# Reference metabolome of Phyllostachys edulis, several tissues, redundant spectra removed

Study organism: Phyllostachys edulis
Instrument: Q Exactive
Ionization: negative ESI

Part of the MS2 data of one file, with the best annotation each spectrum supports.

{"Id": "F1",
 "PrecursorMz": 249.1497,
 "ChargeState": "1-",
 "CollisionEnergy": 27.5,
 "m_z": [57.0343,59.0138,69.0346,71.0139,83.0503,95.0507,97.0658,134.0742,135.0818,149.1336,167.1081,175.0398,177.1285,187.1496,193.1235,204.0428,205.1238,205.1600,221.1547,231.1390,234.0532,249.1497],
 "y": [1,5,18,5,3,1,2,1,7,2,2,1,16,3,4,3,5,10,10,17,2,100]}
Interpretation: Ion formula C15H21O3-; adduct and structure open.
Peak formulas, by exact mass: 249.1497 = C15H21O3- (precursor); 231.1390 = C15H19O2- (loss of H2O); 221.1547 = C14H21O2- (loss of CO); 205.1600 = C14H21O- (loss of CO2); 205.1238 = C13H17O2- (loss of C2H4O); 193.1235 = C12H17O2- (loss of C3H4O); 187.1496 = C14H19- (loss of CH2O3); 177.1285 = C12H17O- (loss of C3H4O2); 167.1081 = C10H15O2- (loss of C5H6O); 149.1336 = C11H17-; 135.0818 = C9H11O-; 97.0658 = C6H9O-; 95.0507 = C6H7O-; 83.0503 = C5H7O-; 71.0139 = C3H3O2-; 69.0346 = C4H5O-; 59.0138 = C2H3O2-; 57.0343 = C3H5O-

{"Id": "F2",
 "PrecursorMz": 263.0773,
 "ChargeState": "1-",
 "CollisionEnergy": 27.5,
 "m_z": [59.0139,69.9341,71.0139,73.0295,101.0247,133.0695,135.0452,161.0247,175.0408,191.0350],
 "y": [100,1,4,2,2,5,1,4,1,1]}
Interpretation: Likely formula C10H16O8 ([M-H]-, ion C10H15O8-).
Peak formulas, by exact mass: 59.0139 = C2H3O2-

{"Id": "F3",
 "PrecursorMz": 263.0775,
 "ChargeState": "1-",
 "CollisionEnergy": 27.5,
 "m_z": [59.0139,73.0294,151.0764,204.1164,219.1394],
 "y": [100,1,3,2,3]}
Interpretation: Ion formula C10H15O8-; adduct and structure open.
Peak formulas, by exact mass: 59.0139 = C2H3O2-

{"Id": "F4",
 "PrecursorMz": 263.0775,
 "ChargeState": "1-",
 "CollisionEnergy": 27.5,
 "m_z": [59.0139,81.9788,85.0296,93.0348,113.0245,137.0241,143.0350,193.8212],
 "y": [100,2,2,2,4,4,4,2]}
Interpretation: Likely formula C10H16O8 ([M-H]-, ion C10H15O8-).
Peak formulas, by exact mass: 143.0350 = C6H7O4-; 137.0241 = C7H5O3-; 113.0245 = C5H5O3-; 59.0139 = C2H3O2-

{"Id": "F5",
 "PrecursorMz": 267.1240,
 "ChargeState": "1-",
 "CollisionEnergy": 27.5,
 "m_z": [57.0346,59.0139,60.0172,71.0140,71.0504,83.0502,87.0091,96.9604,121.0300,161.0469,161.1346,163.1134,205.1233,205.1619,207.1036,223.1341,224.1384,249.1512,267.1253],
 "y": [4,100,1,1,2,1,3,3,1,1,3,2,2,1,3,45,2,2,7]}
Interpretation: Likely formula C14H20O5 ([M-H]-, ion C14H19O5-).
Peak formulas, by exact mass: 267.1253 = C14H19O5- (precursor); 223.1341 = C13H19O3- (loss of CO2); 59.0139 = C2H3O2-

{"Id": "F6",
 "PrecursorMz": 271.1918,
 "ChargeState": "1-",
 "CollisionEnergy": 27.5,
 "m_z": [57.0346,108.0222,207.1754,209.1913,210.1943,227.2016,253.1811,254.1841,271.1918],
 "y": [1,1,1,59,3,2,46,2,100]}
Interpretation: Likely formula C15H28O4 ([M-H]-, ion C15H27O4-).
Candidates for C15H28O4 [M-H]-, with the chance of each: 46% Pentadecanedioic acid, O=C(O)CCCCCCCCCCCCCC(=O)O; 4% 2,6,10-trimethyldodecanedioic acid, CC(CCCC(C)CC(=O)O)CCCC(C)C(=O)O; 50% other
Peak formulas, by exact mass: 271.1918 = C15H27O4- (precursor); 253.1811 = C15H25O3- (loss of H2O); 209.1913 = C14H25O- (loss of CH2O3)

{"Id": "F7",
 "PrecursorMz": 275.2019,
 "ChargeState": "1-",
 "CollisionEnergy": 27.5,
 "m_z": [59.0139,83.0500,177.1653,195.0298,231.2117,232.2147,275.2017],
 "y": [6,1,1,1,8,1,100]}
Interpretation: Ion formula C18H27O2-; adduct and structure open.
Peak formulas, by exact mass: 275.2017 = C18H27O2- (precursor); 231.2117 = C17H27- (loss of CO2); 177.1653 = C13H21- (loss of C5H6O2); 83.0500 = C5H7O-; 59.0139 = C2H3O2-

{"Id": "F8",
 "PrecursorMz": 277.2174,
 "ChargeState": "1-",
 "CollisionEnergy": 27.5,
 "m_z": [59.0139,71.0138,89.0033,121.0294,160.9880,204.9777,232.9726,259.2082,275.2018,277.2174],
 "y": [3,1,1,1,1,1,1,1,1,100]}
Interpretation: Ion formula C18H29O2-; adduct and structure open.
Peak formulas, by exact mass: 277.2174 = C18H29O2- (precursor); 259.2082 = C18H27O- (loss of H2O); 121.0294 = C7H5O2-; 71.0138 = C3H3O2-; 59.0139 = C2H3O2-

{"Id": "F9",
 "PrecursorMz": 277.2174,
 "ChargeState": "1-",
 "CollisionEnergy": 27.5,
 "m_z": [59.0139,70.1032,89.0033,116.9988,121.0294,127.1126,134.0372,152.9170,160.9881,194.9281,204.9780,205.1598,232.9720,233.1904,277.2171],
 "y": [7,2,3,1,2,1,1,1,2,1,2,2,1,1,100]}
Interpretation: Ion formula C18H29O2-; adduct and structure open.
Peak formulas, by exact mass: 277.2171 = C18H29O2- (precursor); 205.1598 = C14H21O- (loss of C4H8O); 127.1126 = C8H15O-; 121.0294 = C7H5O2-; 59.0139 = C2H3O2-

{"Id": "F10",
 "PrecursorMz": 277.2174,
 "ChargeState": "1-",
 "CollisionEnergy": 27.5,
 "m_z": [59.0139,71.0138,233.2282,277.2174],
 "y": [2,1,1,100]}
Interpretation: Ion formula C18H29O2-; adduct and structure open. Likely class: Fatty Acyls.
Peak formulas, by exact mass: 277.2174 = C18H29O2- (precursor); 233.2282 = C17H29- (loss of CO2); 71.0138 = C3H3O2-; 59.0139 = C2H3O2-

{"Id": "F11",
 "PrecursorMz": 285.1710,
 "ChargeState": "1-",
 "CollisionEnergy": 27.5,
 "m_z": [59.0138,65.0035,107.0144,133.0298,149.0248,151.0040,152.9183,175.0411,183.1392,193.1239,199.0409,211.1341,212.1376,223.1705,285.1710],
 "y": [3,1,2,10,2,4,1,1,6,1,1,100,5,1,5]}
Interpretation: Best ion formula, uncertain: C15H25O5-.
Peak formulas, by exact mass: 285.1710 = C15H25O5- (precursor); 211.1341 = C12H19O3- (loss of C3H6O2); 183.1392 = C11H19O2-; 133.0298 = C8H5O2-

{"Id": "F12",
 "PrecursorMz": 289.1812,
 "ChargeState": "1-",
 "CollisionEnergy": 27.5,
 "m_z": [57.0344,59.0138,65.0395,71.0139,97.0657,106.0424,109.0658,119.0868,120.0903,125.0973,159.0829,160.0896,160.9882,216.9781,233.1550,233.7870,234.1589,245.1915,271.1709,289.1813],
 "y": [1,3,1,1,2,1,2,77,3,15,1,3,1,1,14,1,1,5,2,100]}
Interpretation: Ion formula C18H25O3-; adduct and structure open.
Peak formulas, by exact mass: 289.1813 = C18H25O3- (precursor); 245.1915 = C17H25O- (loss of CO2); 233.1550 = C15H21O2- (loss of C3H4O); 125.0973 = C8H13O-; 119.0868 = C9H11-

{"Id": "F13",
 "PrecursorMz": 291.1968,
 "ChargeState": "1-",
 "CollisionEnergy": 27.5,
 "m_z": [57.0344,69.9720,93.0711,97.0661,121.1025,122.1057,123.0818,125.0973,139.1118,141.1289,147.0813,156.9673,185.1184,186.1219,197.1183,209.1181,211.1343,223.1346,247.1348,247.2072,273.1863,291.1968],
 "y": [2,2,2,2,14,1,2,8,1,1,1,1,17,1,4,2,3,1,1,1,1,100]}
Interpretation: Ion formula C18H27O3-; adduct and structure open.
Peak formulas, by exact mass: 291.1968 = C18H27O3- (precursor); 273.1863 = C18H25O2- (loss of H2O); 247.2072 = C17H27O- (loss of CO2); 247.1348 = C15H19O3- (loss of C3H8); 223.1346 = C13H19O3- (loss of C5H8); 211.1343 = C12H19O3- (loss of C6H8); 209.1181 = C12H17O3- (loss of C6H10); 197.1183 = C11H17O3- (loss of C7H10); 185.1184 = C10H17O3-; 147.0813 = C10H11O-; 141.1289 = C9H17O-; 125.0973 = C8H13O-; 123.0818 = C8H11O-; 121.1025 = C9H13-; 97.0661 = C6H9O-; 93.0711 = C7H9-; 57.0344 = C3H5O-

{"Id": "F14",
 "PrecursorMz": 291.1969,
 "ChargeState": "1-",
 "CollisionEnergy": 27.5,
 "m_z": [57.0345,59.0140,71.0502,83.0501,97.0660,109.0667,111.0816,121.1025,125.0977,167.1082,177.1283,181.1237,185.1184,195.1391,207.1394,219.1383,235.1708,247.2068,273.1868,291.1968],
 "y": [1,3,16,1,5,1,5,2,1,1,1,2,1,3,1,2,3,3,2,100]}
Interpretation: Ion formula C18H27O3-; adduct and structure open.
Peak formulas, by exact mass: 291.1968 = C18H27O3- (precursor); 273.1868 = C18H25O2- (loss of H2O); 247.2068 = C17H27O- (loss of CO2); 235.1708 = C15H23O2- (loss of C3H4O); 207.1394 = C13H19O2- (loss of C5H8O); 195.1391 = C12H19O2- (loss of C6H8O); 185.1184 = C10H17O3-; 181.1237 = C11H17O2-; 177.1283 = C12H17O-; 167.1082 = C10H15O2-; 125.0977 = C8H13O-; 121.1025 = C9H13-; 111.0816 = C7H11O-; 109.0667 = C7H9O-; 97.0660 = C6H9O-; 83.0501 = C5H7O-; 71.0502 = C4H7O-; 59.0140 = C2H3O2-; 57.0345 = C3H5O-

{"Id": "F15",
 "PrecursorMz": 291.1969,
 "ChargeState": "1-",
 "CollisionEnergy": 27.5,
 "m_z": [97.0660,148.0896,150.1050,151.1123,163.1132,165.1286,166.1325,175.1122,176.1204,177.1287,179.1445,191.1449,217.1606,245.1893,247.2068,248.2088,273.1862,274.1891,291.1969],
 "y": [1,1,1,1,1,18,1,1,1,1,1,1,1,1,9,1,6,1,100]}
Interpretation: Ion formula C18H27O3-; adduct and structure open. Likely class: Fatty Acyls.
Peak formulas, by exact mass: 291.1969 = C18H27O3- (precursor); 273.1862 = C18H25O2- (loss of H2O); 247.2068 = C17H27O- (loss of CO2); 217.1606 = C15H21O- (loss of C3H6O2); 165.1286 = C11H17O-; 163.1132 = C11H15O-

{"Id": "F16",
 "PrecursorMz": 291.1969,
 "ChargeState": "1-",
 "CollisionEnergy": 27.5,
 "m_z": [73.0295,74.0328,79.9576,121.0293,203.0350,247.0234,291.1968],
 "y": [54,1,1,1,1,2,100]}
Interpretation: Ion formula C18H27O3-; adduct and structure open.
Peak formulas, by exact mass: 291.1968 = C18H27O3- (precursor); 73.0295 = C3H5O2-

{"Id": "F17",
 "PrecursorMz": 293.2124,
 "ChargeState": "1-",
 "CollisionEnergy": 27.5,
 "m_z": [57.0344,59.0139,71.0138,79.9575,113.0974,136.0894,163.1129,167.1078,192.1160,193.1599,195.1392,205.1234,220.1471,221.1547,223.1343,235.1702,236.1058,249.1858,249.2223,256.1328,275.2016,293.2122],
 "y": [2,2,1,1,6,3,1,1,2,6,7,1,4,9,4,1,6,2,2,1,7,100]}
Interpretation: Ion formula C18H29O3-; adduct and structure open.
Peak formulas, by exact mass: 293.2122 = C18H29O3- (precursor); 275.2016 = C18H27O2- (loss of H2O); 249.2223 = C17H29O- (loss of CO2); 249.1858 = C16H25O2- (loss of C2H4O); 235.1702 = C15H23O2- (loss of C3H6O); 223.1343 = C13H19O3- (loss of C5H10); 221.1547 = C14H21O2- (loss of C4H8O); 220.1471 = C14H20O2-•; 205.1234 = C13H17O2- (loss of C5H12O); 195.1392 = C12H19O2- (loss of C6H10O); 193.1599 = C13H21O-; 192.1160 = C12H16O2-•; 167.1078 = C10H15O2-; 163.1129 = C11H15O-; 136.0894 = C9H12O-•; 113.0974 = C7H13O-; 71.0138 = C3H3O2-; 59.0139 = C2H3O2-; 57.0344 = C3H5O-

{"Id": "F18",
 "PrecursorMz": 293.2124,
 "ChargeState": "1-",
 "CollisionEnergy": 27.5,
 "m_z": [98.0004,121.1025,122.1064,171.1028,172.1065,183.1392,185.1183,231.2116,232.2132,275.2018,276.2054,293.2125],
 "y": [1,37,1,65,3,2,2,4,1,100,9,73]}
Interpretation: Ion formula C18H29O3-; adduct and structure open. Likely class: Fatty Acyls.
Peak formulas, by exact mass: 293.2125 = C18H29O3- (precursor); 275.2018 = C18H27O2- (loss of H2O); 231.2116 = C17H27- (loss of CH2O3); 171.1028 = C9H15O3-; 121.1025 = C9H13-

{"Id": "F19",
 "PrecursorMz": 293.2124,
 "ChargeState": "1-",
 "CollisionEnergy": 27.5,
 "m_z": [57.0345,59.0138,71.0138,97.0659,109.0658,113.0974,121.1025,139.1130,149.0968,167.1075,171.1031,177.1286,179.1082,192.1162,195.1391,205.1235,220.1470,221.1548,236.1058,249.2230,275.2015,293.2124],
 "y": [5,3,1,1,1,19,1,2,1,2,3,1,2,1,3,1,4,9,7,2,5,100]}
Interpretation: Ion formula C18H29O3-; adduct and structure open.
Peak formulas, by exact mass: 293.2124 = C18H29O3- (precursor); 275.2015 = C18H27O2- (loss of H2O); 249.2230 = C17H29O- (loss of CO2); 221.1548 = C14H21O2- (loss of C4H8O); 220.1470 = C14H20O2-•; 205.1235 = C13H17O2- (loss of C5H12O); 195.1391 = C12H19O2- (loss of C6H10O); 179.1082 = C11H15O2-; 177.1286 = C12H17O-; 171.1031 = C9H15O3-; 167.1075 = C10H15O2-; 149.0968 = C10H13O-; 139.1130 = C9H15O-; 121.1025 = C9H13-; 113.0974 = C7H13O-; 109.0658 = C7H9O-; 97.0659 = C6H9O-; 71.0138 = C3H3O2-; 59.0138 = C2H3O2-; 57.0345 = C3H5O-

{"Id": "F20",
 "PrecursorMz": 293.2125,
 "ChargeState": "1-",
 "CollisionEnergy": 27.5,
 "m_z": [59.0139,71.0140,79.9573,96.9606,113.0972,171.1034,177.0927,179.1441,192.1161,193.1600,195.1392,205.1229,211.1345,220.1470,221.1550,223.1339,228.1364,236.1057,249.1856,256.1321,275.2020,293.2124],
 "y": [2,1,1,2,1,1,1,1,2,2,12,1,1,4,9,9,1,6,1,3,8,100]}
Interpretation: Ion formula C18H29O3-; adduct and structure open.
Peak formulas, by exact mass: 293.2124 = C18H29O3- (precursor); 275.2020 = C18H27O2- (loss of H2O); 249.1856 = C16H25O2- (loss of C2H4O); 223.1339 = C13H19O3- (loss of C5H10); 221.1550 = C14H21O2- (loss of C4H8O); 220.1470 = C14H20O2-•; 211.1345 = C12H19O3- (loss of C6H10); 205.1229 = C13H17O2- (loss of C5H12O); 195.1392 = C12H19O2- (loss of C6H10O); 193.1600 = C13H21O-; 192.1161 = C12H16O2-•; 179.1441 = C12H19O-; 177.0927 = C11H13O2-; 171.1034 = C9H15O3-; 113.0972 = C7H13O-; 71.0140 = C3H3O2-; 59.0139 = C2H3O2-

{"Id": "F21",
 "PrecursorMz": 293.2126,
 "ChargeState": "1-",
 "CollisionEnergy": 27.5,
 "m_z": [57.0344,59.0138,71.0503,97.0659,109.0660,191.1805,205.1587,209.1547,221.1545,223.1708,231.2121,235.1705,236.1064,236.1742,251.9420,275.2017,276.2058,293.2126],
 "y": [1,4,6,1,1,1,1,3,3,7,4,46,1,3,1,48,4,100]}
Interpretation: Ion formula C18H29O3-; adduct and structure open.
Peak formulas, by exact mass: 293.2126 = C18H29O3- (precursor); 275.2017 = C18H27O2- (loss of H2O); 235.1705 = C15H23O2- (loss of C3H6O); 231.2121 = C17H27- (loss of CH2O3); 223.1708 = C14H23O2- (loss of C4H6O); 221.1545 = C14H21O2- (loss of C4H8O); 209.1547 = C13H21O2- (loss of C5H8O); 71.0503 = C4H7O-; 59.0138 = C2H3O2-

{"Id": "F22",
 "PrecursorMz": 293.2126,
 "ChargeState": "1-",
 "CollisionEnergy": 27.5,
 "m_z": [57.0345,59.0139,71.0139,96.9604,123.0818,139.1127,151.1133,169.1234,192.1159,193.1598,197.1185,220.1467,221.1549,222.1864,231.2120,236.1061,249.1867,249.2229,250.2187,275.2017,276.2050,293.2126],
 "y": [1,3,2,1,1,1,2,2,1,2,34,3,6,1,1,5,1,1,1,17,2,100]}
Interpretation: Ion formula C18H29O3-; adduct and structure open.
Peak formulas, by exact mass: 293.2126 = C18H29O3- (precursor); 275.2017 = C18H27O2- (loss of H2O); 221.1549 = C14H21O2- (loss of C4H8O); 220.1467 = C14H20O2-•; 197.1185 = C11H17O3- (loss of C7H12); 193.1598 = C13H21O-; 169.1234 = C10H17O2-; 151.1133 = C10H15O-; 123.0818 = C8H11O-; 71.0139 = C3H3O2-; 59.0139 = C2H3O2-

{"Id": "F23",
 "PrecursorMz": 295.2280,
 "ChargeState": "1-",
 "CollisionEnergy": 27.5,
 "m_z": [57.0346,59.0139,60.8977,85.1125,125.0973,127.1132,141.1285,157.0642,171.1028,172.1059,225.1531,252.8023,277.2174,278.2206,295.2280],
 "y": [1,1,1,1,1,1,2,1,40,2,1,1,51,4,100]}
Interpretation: Ion formula C18H31O3-; adduct and structure open. Likely class: Fatty Acyls.
Peak formulas, by exact mass: 295.2280 = C18H31O3- (precursor); 277.2174 = C18H29O2- (loss of H2O); 171.1028 = C9H15O3-

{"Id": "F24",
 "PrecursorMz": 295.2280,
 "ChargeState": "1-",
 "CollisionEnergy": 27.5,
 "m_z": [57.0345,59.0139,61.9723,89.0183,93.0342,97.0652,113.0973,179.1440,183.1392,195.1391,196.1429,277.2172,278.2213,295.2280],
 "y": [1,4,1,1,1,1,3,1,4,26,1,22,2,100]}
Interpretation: Ion formula C18H31O3-; adduct and structure open.
Peak formulas, by exact mass: 295.2280 = C18H31O3- (precursor); 277.2172 = C18H29O2- (loss of H2O); 195.1391 = C12H19O2-; 183.1392 = C11H19O2-; 179.1440 = C12H19O-; 113.0973 = C7H13O-; 59.0139 = C2H3O2-

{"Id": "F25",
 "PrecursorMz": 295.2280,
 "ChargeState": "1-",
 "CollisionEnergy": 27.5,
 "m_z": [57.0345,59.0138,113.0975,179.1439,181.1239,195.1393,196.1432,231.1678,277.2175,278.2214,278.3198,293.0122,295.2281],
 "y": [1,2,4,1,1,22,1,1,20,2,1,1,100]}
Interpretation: Ion formula C18H31O3-; adduct and structure open.
Peak formulas, by exact mass: 295.2281 = C18H31O3- (precursor); 277.2175 = C18H29O2- (loss of H2O); 195.1393 = C12H19O2-; 179.1439 = C12H19O-; 113.0975 = C7H13O-; 59.0138 = C2H3O2-
